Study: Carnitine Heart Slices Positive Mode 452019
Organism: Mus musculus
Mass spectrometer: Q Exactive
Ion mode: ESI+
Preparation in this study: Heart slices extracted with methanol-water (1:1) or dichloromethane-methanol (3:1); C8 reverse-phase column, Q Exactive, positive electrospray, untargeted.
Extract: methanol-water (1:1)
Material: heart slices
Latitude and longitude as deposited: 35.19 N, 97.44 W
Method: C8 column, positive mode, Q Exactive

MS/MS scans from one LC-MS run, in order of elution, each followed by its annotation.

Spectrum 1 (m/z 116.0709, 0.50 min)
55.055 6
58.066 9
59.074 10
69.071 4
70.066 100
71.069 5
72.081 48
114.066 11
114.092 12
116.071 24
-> The ion is C5H10NO2+. May be an in-source fragment.
Peaks:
55.055 C4H7+ (loss of CH3NO2)
58.066 C3H8N+ (loss of C2H2O2)
70.066 C4H8N+ (loss of CH2O2)
72.081 C4H10N+ (loss of CO2)
116.071 C5H10NO2+ (precursor)

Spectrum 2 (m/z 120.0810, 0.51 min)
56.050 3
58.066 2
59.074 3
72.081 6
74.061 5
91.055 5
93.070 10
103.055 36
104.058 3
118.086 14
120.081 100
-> The ion is C8H10N+.
Peaks:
56.050 C3H6N+ (loss of C5H4)
91.055 C7H7+ (loss of CH3N)
93.070 C7H9+ (loss of HCN)
103.055 C8H7+ (loss of NH3)
120.081 C8H10N+ (precursor)

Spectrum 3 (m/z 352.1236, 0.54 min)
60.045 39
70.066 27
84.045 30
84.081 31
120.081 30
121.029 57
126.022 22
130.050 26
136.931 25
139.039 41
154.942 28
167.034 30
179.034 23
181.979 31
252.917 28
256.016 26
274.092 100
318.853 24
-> Best ion formula, uncertain: C13H22NO10+.
Peaks:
60.045 C2H6NO+
70.066 C4H8N+
84.045 C4H6NO+
84.081 C5H10N+
120.081 C8H10N+
121.029 C7H5O2+
130.050 C5H8NO3+
139.039 C7H7O3+
167.034 C8H7O4+
179.034 C9H7O4+
274.092 C11H16NO7+ (loss of C2H6O3)

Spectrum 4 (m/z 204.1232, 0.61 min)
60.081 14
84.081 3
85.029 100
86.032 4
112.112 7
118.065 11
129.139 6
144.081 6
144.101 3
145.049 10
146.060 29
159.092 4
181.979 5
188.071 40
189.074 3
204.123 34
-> The ion is C9H18NO4+.
Peaks:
60.081 C3H10N+
85.029 C4H5O2+
112.112 C7H14N+ (loss of C2H4O4)
118.065 C8H8N+ (loss of CH10O4)
145.049 C6H9O4+ (loss of C3H9N)
204.123 C9H18NO4+ (precursor)

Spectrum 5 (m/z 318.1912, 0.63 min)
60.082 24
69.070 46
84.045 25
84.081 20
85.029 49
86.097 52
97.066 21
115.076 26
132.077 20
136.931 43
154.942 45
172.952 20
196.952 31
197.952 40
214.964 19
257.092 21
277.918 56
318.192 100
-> Level 3: CAR 8:1;O2 | C15H27NO6 | [M+H]+.
Peaks:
60.082 C3H10N+
69.070 C5H9+
84.045 C4H6NO+
84.081 C5H10N+
85.029 C4H5O2+
86.097 C5H12N+
97.066 C6H9O+
115.076 C6H11O2+
318.192 C15H28NO6+ (precursor)

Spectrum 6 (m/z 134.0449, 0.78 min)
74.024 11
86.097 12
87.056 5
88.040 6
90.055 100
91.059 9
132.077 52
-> Ion C4H8NO4+, likely [M+H]+ of C4H7NO4; structure open.
Ranked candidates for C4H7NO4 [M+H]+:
2-(carboxyamino)propanoic acid, CC(NC(=O)O)C(=O)O: 0.14
Aspartic acid, NC(CC(=O)O)C(=O)O: 0.06
2-[carboxy(methyl)amino]acetic acid, CN(CC(=O)O)C(=O)O: 0.04
other: 0.76
Peaks:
74.024 C2H4NO2+ (loss of C2H4O2)
88.040 C3H6NO2+ (loss of CH2O2)
90.055 C3H8NO2+ (loss of CO2)

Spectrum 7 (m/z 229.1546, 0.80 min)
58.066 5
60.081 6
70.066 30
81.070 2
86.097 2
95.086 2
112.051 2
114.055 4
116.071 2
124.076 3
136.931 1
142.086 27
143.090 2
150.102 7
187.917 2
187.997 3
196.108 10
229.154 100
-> The ion is C11H21N2O3+.
Ranked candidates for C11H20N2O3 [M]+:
Tmap, CC(C(=O)N1CCCC1C(=O)[O-])[N+](C)(C)C: 0.30
other: 0.70
Peaks:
58.066 C3H8N+
60.081 C3H10N+
70.066 C4H8N+
81.070 C6H9+
86.097 C5H12N+
95.086 C7H11+
114.055 C5H8NO2+
116.071 C5H10NO2+
124.076 C7H10NO+
142.086 C7H12NO2+ (loss of C4H9NO)
229.154 C11H21N2O3+ (precursor)

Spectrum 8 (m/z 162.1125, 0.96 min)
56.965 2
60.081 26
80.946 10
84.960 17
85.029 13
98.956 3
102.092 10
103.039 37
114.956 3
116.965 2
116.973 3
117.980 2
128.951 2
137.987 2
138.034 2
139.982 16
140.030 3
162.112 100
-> The ion is C7H16NO3+.
Peaks:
60.081 C3H10N+
85.029 C4H5O2+ (loss of C3H11NO)
102.092 C5H12NO+ (loss of C2H4O2)
103.039 C4H7O3+ (loss of C3H9N)
162.112 C7H16NO3+ (precursor)

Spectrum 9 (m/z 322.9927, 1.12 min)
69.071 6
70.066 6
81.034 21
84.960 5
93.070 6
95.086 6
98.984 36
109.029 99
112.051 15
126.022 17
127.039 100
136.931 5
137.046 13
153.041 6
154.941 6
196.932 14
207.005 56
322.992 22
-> The ion is C6H13O11P2+. Class: Organooxygen compounds.
Ranked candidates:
Fosfructose, O=P(O)(O)OCC1OC(O)(COP(=O)(O)O)C(O)C1O as [M+H-H2O]+: 0.30
1,6-di-O-phosphono-fructose, O=C(COP(=O)(O)O)C(O)C(O)C(O)COP(=O)(O)O as [M+H-H2O]+: 0.07
O=P(O)(O)OCC1OC2(COP(=O)(O)O2)C(O)C1O as [M+H]+: 0.04
other: 0.59
Peaks:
69.071 C5H9+
81.034 C5H5O+
98.984 H4O4P+
109.029 C6H5O2+
127.039 C6H7O3+
322.992 C6H13O11P2+ (precursor)

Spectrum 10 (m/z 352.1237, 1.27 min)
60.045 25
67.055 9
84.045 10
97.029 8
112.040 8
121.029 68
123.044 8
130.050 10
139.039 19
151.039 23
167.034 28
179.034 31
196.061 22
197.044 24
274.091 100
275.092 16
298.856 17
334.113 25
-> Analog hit: Aceneuramic acid | CC(=O)NC(C(O)CC(=O)C(=O)O)C(O)C(O)C(O)CO | [M+H]+ | delta +42.0106 | +C2H2O. Formula C13H21NO10, [M+H]+. The scaffold is a hypothesis.
Peaks:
60.045 C2H6NO+
67.055 C5H7+
84.045 C4H6NO+
97.029 C5H5O2+
112.040 C5H6NO2+
121.029 C7H5O2+
123.044 C7H7O2+
130.050 C5H8NO3+
139.039 C7H7O3+
151.039 C8H7O3+
167.034 C8H7O4+
179.034 C9H7O4+
334.113 C13H20NO9+ (loss of H2O)

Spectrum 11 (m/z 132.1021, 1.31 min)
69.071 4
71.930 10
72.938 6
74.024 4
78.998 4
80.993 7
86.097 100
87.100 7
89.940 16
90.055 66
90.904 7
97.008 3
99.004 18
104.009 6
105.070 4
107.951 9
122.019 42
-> Ion C6H14NO2+, likely [M+H]+ of C6H13NO2; structure open.
Ranked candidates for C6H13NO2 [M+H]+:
Leucine, CC(C)CC(N)C(=O)O: 0.29
Isoleucine, CCC(C)C(N)C(=O)O: 0.13
Norleucine, CCCCC(N)C(=O)O: 0.03
other: 0.55
Peaks:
69.071 C5H9+ (loss of CH5NO2)
74.024 C2H4NO2+ (loss of C4H10)
86.097 C5H12N+ (loss of CH2O2)
90.055 C3H8NO2+ (loss of C3H6)

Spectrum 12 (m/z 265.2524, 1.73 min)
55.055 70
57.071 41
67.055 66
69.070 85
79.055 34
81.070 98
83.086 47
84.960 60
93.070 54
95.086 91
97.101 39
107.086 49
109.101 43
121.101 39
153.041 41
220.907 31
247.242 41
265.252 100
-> The ion is C18H33O+.
Peaks:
55.055 C4H7+
57.071 C4H9+
67.055 C5H7+
69.070 C5H9+
79.055 C6H7+
81.070 C6H9+
83.086 C6H11+
93.070 C7H9+
95.086 C7H11+
97.101 C7H13+
107.086 C8H11+
109.101 C8H13+
121.101 C9H13+
247.242 C18H31+ (loss of H2O)
265.252 C18H33O+ (precursor)

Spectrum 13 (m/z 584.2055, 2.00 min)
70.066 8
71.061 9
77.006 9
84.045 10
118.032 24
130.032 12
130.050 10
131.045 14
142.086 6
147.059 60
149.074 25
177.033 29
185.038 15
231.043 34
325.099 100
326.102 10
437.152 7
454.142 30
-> Ion C21H38N5O10S2+, likely [M+H]+ of C21H37N5O10S2; structure open.
Ranked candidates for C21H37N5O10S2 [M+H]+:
CC(C)(CO)C(O)C(=O)NCCC(=O)NCCSSCC(NC(=O)CCC(N)C(=O)O)C(=O)NCC(=O)O (in silico): 0.23
other: 0.77
Peaks:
70.066 C4H8N+
71.061 C3H7N2+
77.006 C2H5OS+
84.045 C4H6NO+
118.032 C4H8NOS+
130.032 C5H8NOS+
130.050 C5H8NO3+
131.045 C4H7N2O3+
142.086 C7H12NO2+
147.059 C5H11N2OS+
149.074 C5H13N2OS+
177.033 C5H9N2O3S+
185.038 C7H9N2O2S+

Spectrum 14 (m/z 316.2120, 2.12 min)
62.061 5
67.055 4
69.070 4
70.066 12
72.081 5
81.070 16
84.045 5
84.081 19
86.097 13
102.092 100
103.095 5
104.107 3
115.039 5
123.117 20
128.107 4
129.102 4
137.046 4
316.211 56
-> Ion C16H30NO5+, likely [M+H]+ of C16H29NO5; structure open. Class: Fatty Acyls.
Ranked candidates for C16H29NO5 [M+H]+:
COC(=O)CCC(=O)OCCN1C(C)(C)CC(O)CC1(C)C: 0.10
CC1(C)CC(OC(=O)CCCC(=O)O)CC(C)(C)N1CCO (in silico): 0.04
COC(=O)CCC(=O)OC1CC(C)(C)N(CCO)C(C)(C)C1 (in silico): 0.04
other: 0.82
Peaks:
62.061 C2H8NO+
69.070 C5H9+
70.066 C4H8N+
72.081 C4H10N+
81.070 C6H9+
84.045 C4H6NO+
84.081 C5H10N+
86.097 C5H12N+
102.092 C5H12NO+
115.039 C5H7O3+
123.117 C9H15+
128.107 C7H14NO+
316.211 C16H30NO5+ (precursor)

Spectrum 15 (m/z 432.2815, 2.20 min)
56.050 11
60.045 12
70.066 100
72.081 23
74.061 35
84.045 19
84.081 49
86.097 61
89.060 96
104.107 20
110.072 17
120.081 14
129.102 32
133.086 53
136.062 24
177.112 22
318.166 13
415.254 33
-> The ion is C18H42NO10+.
Peaks:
89.060 C4H9O2+
133.086 C6H13O3+
177.112 C8H17O4+
415.254 C18H39O10+ (loss of NH3)

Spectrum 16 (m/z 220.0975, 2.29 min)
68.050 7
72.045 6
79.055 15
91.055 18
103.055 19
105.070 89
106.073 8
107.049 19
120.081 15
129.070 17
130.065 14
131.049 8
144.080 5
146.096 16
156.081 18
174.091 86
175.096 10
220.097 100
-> The ion is C12H14NO3+.
Peaks:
68.050 C4H6N+
72.045 C3H6NO+
79.055 C6H7+
91.055 C7H7+
103.055 C8H7+
105.070 C8H9+
107.049 C7H7O+
120.081 C8H10N+
129.070 C10H9+ (loss of C2H5NO3)
130.065 C9H8N+ (loss of C3H6O3)
131.049 C9H7O+ (loss of C3H7NO2)
144.080 C10H10N+ (loss of C2H4O3)
146.096 C10H12N+ (loss of C2H2O3)
156.081 C11H10N+ (loss of CH2O2 + H2O)
174.091 C11H12NO+ (loss of CH2O2)
220.097 C12H14NO3+ (precursor)

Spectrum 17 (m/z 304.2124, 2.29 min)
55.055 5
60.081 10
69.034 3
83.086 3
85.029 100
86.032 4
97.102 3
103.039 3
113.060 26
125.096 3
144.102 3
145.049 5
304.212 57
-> acylcarnitine; CAR 8:0;O; C15H29NO5; [M+H]+.
Peaks:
55.055 C4H7+
60.081 C3H10N+
85.029 C4H5O2+
113.060 C6H9O2+
145.049 C6H9O4+
304.212 C15H30NO5+ (precursor)

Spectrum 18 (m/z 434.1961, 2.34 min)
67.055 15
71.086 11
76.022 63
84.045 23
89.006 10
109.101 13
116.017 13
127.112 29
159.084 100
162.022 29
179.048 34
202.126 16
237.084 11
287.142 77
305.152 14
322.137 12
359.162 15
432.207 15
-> Ion C18H32N3O7S+, likely [M+H]+ of C18H31N3O7S; structure open.
Ranked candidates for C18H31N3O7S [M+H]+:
CCCCCC(=O)CCSCC(NC(=O)CCC(N)C(=O)O)C(=O)NCC(=O)O (in silico): 0.21
other: 0.79
Peaks:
67.055 C5H7+
71.086 C5H11+
76.022 C2H6NS+
84.045 C4H6NO+
89.006 C3H5OS+
109.101 C8H13+
116.017 C4H6NOS+
127.112 C8H15O+
159.084 C8H15OS+
162.022 C5H8NO3S+
179.048 C5H11N2O3S+
202.126 C10H20NOS+
287.142 C13H23N2O3S+
305.152 C13H25N2O4S+
322.137 C16H22N2O3S+•

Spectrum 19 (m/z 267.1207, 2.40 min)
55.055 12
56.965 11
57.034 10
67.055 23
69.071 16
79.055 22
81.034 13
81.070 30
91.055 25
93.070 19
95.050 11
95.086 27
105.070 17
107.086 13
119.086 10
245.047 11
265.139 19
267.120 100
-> Level 3: related to the [M+H]+ ion of 1,5,9-trihydroxy-5,7,7-trimethyl-4,5a,6,8,8a,9-hexahydro-1H-azuleno[5,6-c]furan-3-one, CC1(C)CC2C(O)C3=C(CC(C)(O)C2C1)C(=O)OC3O, with -CH4 (-16.0313 Da). Likely C14H18O5, observed as [M+H]+. The scaffold is a hypothesis.
Peaks:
55.055 C4H7+
57.034 C3H5O+
67.055 C5H7+
69.071 C5H9+
79.055 C6H7+
81.034 C5H5O+
81.070 C6H9+
91.055 C7H7+
93.070 C7H9+
95.050 C6H7O+
95.086 C7H11+
105.070 C8H9+
107.086 C8H11+
119.086 C9H11+

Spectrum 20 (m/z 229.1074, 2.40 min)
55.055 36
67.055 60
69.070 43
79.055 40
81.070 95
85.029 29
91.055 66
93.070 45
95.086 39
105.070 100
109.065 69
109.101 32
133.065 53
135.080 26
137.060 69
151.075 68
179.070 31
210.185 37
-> Ion C11H17O5+, likely [M+H]+ of C11H16O5; structure open.
Peaks:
55.055 C4H7+
67.055 C5H7+
69.070 C5H9+
79.055 C6H7+
81.070 C6H9+
85.029 C4H5O2+
91.055 C7H7+
93.070 C7H9+
95.086 C7H11+
105.070 C8H9+
109.065 C7H9O+
109.101 C8H13+
133.065 C9H9O+ (loss of C2H8O4)
135.080 C9H11O+ (loss of C2H6O4)
137.060 C8H9O2+ (loss of C3H8O3)
151.075 C9H11O2+ (loss of C2H6O3)
179.070 C10H11O3+ (loss of CH6O2)

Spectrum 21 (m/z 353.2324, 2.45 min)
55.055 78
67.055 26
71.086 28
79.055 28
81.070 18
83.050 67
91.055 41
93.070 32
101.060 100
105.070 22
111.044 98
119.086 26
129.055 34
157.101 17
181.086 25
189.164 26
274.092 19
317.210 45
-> The ion is C20H33O5+.
Peaks:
55.055 C4H7+
67.055 C5H7+
71.086 C5H11+
79.055 C6H7+
81.070 C6H9+
83.050 C5H7O+
91.055 C7H7+
93.070 C7H9+
101.060 C5H9O2+
105.070 C8H9+
111.044 C6H7O2+
119.086 C9H11+
129.055 C6H9O3+
157.101 C12H13+
181.086 C10H13O3+
189.164 C14H21+

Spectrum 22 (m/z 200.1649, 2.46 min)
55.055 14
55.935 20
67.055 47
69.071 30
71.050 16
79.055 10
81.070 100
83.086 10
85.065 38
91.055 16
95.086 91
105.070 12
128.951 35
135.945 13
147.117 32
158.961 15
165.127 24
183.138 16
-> The ion is C11H22NO2+.
Peaks:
55.055 C4H7+
67.055 C5H7+
69.071 C5H9+
71.050 C4H7O+
79.055 C6H7+
81.070 C6H9+
83.086 C6H11+
85.065 C5H9O+
91.055 C7H7+
95.086 C7H11+
105.070 C8H9+ (loss of C3H13NO2)
147.117 C11H15+ (loss of 2 H2O + NH3)
165.127 C11H17O+ (loss of H2O + NH3)
183.138 C11H19O2+ (loss of NH3)

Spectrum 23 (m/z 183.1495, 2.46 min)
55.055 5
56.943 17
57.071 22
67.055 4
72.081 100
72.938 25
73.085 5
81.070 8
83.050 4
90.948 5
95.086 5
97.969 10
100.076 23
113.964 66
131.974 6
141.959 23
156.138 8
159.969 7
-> Ion C10H19N2O+, likely [M+H]+ of C10H18N2O; structure open.
Peaks:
55.055 C4H7+
57.071 C4H9+
67.055 C5H7+
72.081 C4H10N+
81.070 C6H9+
83.050 C5H7O+
95.086 C7H11+ (loss of C3H8N2O)
100.076 C5H10NO+ (loss of C5H9N)
156.138 C9H18NO+ (loss of HCN)

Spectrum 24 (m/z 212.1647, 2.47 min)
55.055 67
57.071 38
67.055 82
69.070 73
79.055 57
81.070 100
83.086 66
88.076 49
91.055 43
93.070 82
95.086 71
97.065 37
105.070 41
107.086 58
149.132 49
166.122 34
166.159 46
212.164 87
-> The ion is C12H22NO2+.
Ranked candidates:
12-amino-12-oxododecanoic acid, NC(=O)CCCCCCCCCCC(=O)O as [M+H-H2O]+ (in silico): 0.06
azacyclotridecane-2,13-dione, O=C1CCCCCCCCCCC(=O)N1 as [M+H]+: 0.06
other: 0.88
Peaks:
55.055 C4H7+
57.071 C4H9+
67.055 C5H7+
69.070 C5H9+
79.055 C6H7+
81.070 C6H9+
83.086 C6H11+
88.076 C4H10NO+
91.055 C7H7+
93.070 C7H9+
95.086 C7H11+
97.065 C6H9O+
105.070 C8H9+
107.086 C8H11+
149.132 C11H17+ (loss of CH5NO2)
166.159 C11H20N+ (loss of CH2O2)
212.164 C12H22NO2+ (precursor)

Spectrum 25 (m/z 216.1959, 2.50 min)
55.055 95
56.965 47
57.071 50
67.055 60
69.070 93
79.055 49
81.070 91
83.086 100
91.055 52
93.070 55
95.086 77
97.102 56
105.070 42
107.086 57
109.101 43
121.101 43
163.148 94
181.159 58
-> The ion is C12H26NO2+.
Peaks:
55.055 C4H7+
57.071 C4H9+
67.055 C5H7+
69.070 C5H9+
79.055 C6H7+
81.070 C6H9+
83.086 C6H11+
91.055 C7H7+
93.070 C7H9+
95.086 C7H11+
97.102 C7H13+
105.070 C8H9+
107.086 C8H11+
109.101 C8H13+
121.101 C9H13+ (loss of C3H13NO2)
163.148 C12H19+ (loss of 2 H2O + NH3)
181.159 C12H21O+ (loss of H2O + NH3)

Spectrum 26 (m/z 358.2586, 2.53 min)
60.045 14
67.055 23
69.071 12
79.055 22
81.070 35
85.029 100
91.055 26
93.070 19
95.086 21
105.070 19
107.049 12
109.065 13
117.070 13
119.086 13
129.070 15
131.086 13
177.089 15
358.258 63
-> [M+H]+ of CAR 12:1;O, C19H35NO5 (rule-based lipid annotation).
Peaks:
60.045 C2H6NO+
67.055 C5H7+
69.071 C5H9+
79.055 C6H7+
81.070 C6H9+
85.029 C4H5O2+
91.055 C7H7+
93.070 C7H9+
95.086 C7H11+
105.070 C8H9+
107.049 C7H7O+
109.065 C7H9O+
117.070 C9H9+
119.086 C9H11+
129.070 C10H9+
131.086 C10H11+
358.258 C19H36NO5+ (precursor)

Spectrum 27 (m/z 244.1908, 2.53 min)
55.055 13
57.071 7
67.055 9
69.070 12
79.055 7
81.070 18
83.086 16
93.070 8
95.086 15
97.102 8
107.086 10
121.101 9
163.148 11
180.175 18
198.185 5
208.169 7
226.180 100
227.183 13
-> Ion C13H26NO3+, likely [M+H]+ of C13H25NO3; structure open.
Ranked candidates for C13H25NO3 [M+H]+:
13-amino-13-oxotridecanoic acid, NC(=O)CCCCCCCCCCCC(=O)O (in silico): 0.21
other: 0.79
Peaks:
55.055 C4H7+
57.071 C4H9+
67.055 C5H7+
69.070 C5H9+
79.055 C6H7+
81.070 C6H9+
83.086 C6H11+
93.070 C7H9+
95.086 C7H11+
97.102 C7H13+
107.086 C8H11+
121.101 C9H13+
163.148 C12H19+ (loss of CH7NO3)
180.175 C12H22N+ (loss of CH2O2 + H2O)
198.185 C12H24NO+ (loss of CH2O2)
208.169 C13H22NO+ (loss of 2 H2O)
226.180 C13H24NO2+ (loss of H2O)

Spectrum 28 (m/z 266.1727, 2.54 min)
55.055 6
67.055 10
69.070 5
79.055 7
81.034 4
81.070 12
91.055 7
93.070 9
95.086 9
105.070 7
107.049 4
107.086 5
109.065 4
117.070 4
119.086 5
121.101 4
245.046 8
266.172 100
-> The ion is C13H25NNaO3+. This ion alone may not settle the call.
Peaks:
55.055 C4H7+
67.055 C5H7+
69.070 C5H9+
79.055 C6H7+
81.034 C5H5O+
81.070 C6H9+
91.055 C7H7+
93.070 C7H9+
95.086 C7H11+
105.070 C8H9+
107.049 C7H7O+
107.086 C8H11+
109.065 C7H9O+
117.070 C9H9+
119.086 C9H11+
121.101 C9H13+
266.172 C13H25NNaO3+ (precursor)

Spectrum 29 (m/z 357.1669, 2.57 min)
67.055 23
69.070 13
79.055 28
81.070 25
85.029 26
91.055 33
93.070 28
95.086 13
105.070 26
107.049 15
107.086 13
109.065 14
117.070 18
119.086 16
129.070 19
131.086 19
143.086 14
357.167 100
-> Best ion formula, uncertain: C19H26NaO5+.
Ranked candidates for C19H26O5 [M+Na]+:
Rubrosterone, CC12CC(O)C(O)CC1C(=O)C=C1C2CCC2(C)C(=O)CCC12O: 0.21
other: 0.79
Peaks:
67.055 C5H7+
69.070 C5H9+
79.055 C6H7+
81.070 C6H9+
85.029 C4H5O2+
91.055 C7H7+
93.070 C7H9+
95.086 C7H11+
105.070 C8H9+
107.049 C7H7O+
107.086 C8H11+
109.065 C7H9O+
117.070 C9H9+
119.086 C9H11+
129.070 C10H9+
131.086 C10H11+
143.086 C11H11+
357.167 C19H26NaO5+ (precursor)
